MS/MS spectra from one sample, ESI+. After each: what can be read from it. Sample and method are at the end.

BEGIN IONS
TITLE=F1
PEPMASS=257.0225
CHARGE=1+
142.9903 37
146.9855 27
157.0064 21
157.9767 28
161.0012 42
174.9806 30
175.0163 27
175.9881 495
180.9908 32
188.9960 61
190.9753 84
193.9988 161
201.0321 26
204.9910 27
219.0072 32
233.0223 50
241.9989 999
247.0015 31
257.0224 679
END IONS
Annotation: Formula C8H10ClFO6 ([M+H]+), rings plus double bonds: 3. No structure assigned. Retention 5.0 min.

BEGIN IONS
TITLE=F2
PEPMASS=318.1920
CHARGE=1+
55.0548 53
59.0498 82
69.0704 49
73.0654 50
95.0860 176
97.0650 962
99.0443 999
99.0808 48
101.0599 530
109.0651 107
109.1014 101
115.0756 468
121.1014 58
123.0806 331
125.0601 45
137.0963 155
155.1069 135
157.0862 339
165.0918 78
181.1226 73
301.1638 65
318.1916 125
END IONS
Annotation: The ion is C15H28NO6+. (p = 0.98). Retention 5.1 min.
Assigned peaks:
- 55.0548 C4H7+
- 59.0498 C3H7O+
- 69.0704 C5H9+
- 73.0654 C4H9O+
- 95.0860 C7H11+
- 97.0650 C6H9O+
- 99.0443 C5H7O2+
- 99.0808 C6H11O+
- 101.0599 C5H9O2+
- 109.0651 C7H9O+
- 109.1014 C8H13+
- 115.0756 C6H11O2+
- 121.1014 C9H13+
- 123.0806 C8H11O+
- 125.0601 C7H9O2+
- 137.0963 C9H13O+
- 155.1069 C9H15O2+
- 157.0862 C8H13O3+
- 165.0918 C10H13O2+
- 181.1226 C11H17O2+
- 301.1638 C15H25O6+
- 318.1916 C15H28NO6+ precursor

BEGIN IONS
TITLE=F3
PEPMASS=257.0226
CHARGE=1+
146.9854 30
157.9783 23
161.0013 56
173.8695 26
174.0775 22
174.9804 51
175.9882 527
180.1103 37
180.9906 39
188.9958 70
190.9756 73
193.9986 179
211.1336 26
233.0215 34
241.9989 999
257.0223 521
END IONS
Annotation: Ion C8H11ClFO6+; neutral C8H10ClFO6, RDBE 3; structure open. Retention 5.1 min.

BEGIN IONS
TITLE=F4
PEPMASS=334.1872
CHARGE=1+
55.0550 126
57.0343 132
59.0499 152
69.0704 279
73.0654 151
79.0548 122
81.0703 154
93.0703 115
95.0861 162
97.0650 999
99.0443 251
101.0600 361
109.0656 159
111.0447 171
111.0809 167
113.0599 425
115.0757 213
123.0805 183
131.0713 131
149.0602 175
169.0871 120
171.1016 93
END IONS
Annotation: C15H28NO7+; most likely C15H24O7 as [M+NH4]+. No structure assigned. (p = 0.91). Retention 5.6 min.
Chance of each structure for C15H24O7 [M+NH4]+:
- CC1(C)OCC(C2OC(C)(C)OC2C2OC(C)(C)OC2=O)O1, p=10%
- not listed, p=90%
Assigned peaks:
- 55.0550 C4H7+
- 57.0343 C3H5O+
- 59.0499 C3H7O+
- 69.0704 C5H9+
- 73.0654 C4H9O+
- 79.0548 C6H7+
- 81.0703 C6H9+
- 93.0703 C7H9+
- 95.0861 C7H11+
- 97.0650 C6H9O+
- 99.0443 C5H7O2+
- 101.0600 C5H9O2+
- 109.0656 C7H9O+
- 111.0447 C6H7O2+
- 111.0809 C7H11O+
- 113.0599 C6H9O2+
- 115.0757 C6H11O2+
- 123.0805 C8H11O+
- 131.0713 C6H11O3+
- 149.0602 C9H9O2+
- 169.0871 C9H13O3+
- 171.1016 C9H15O3+

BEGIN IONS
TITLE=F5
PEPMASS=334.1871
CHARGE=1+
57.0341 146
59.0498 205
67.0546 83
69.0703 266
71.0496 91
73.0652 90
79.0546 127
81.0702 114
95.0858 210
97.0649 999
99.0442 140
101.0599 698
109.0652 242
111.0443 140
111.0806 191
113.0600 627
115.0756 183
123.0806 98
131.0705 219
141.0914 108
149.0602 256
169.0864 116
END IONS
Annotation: C15H28NO7+; most likely C15H24O7 as [M+NH4]+. No structure assigned. (p = 0.90). Retention 5.8 min.
Chance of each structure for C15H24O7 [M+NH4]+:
- CC1(C)OCC(C2OC(C)(C)OC2C2OC(C)(C)OC2=O)O1, p=10%
- not listed, p=90%
Assigned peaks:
- 57.0341 C3H5O+
- 59.0498 C3H7O+
- 67.0546 C5H7+
- 69.0703 C5H9+
- 71.0496 C4H7O+
- 73.0652 C4H9O+
- 79.0546 C6H7+
- 81.0702 C6H9+
- 95.0858 C7H11+
- 97.0649 C6H9O+
- 99.0442 C5H7O2+
- 101.0599 C5H9O2+
- 109.0652 C7H9O+
- 111.0443 C6H7O2+
- 111.0806 C7H11O+
- 113.0600 C6H9O2+
- 115.0756 C6H11O2+
- 123.0806 C8H11O+
- 131.0705 C6H11O3+
- 141.0914 C8H13O2+
- 149.0602 C9H9O2+
- 169.0864 C9H13O3+

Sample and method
Source given for the study: AH 48
MS platform: Q Exactive
Dataset: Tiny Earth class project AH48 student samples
